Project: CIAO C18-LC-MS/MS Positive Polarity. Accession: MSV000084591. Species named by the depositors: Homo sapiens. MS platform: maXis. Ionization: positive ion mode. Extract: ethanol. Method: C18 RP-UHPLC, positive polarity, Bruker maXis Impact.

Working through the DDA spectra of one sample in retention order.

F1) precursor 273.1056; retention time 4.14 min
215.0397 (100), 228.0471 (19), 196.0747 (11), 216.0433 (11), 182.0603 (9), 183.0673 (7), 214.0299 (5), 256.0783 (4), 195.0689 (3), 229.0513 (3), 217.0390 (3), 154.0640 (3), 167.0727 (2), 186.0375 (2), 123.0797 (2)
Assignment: Best ion formula, uncertain: C15H17N2OS+. Likely class: Benzothiazines.
Peak assignments: 228.0471: C13H10NOS+ (loss of C2H7N); 215.0397: C12H9NOS+•; 196.0747: C13H10NO+ (loss of C2H7NS); 182.0603: C12H8NO+ (loss of C3H9NS)

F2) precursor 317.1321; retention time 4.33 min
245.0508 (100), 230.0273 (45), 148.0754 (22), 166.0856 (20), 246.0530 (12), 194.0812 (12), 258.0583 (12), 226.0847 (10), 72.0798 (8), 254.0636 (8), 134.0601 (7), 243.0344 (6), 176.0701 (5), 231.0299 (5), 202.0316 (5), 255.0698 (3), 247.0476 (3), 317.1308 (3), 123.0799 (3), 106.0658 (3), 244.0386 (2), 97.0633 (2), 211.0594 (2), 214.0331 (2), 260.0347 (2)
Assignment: Likely formula C17H20N2O2S ([M+H]+, ion C17H21N2O2S+). Likely class: Benzothiazines.
Ranked candidates for C17H20N2O2S [M+H]+: CNCCCN1c2ccc(O)cc2Sc2ccc(OC)cc21 (in silico): 7%; CNCCCN1c2ccccc2Sc2cc(O)c(OC)cc21 (in silico): 5%; none of these: 88%
Peak assignments: 317.1308: C17H21N2O2S+ precursor; 258.0583: C14H12NO2S+ (loss of C3H9N); 254.0636: C15H12NOS+ (loss of C2H9NO); 245.0508: C13H11NO2S+•; 230.0273: C12H8NO2S+ (loss of C5H13N); 202.0316: C11H8NOS+; 176.0701: C10H10NO2+; 166.0856: C9H12NO2+; 148.0754: C9H10NO+; 134.0601: C8H8NO+; 72.0798: C4H10N+

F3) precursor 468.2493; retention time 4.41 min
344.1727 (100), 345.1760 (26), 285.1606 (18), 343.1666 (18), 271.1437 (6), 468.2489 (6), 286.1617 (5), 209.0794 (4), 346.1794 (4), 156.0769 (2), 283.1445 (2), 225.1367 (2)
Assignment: Composition C26H34N3O5+; not identified further. May be an in-source fragment.
Peak assignments: 468.2489: C26H34N3O5+ precursor; 344.1727: C19H24N2O4+•; 271.1437: C16H19N2O2+
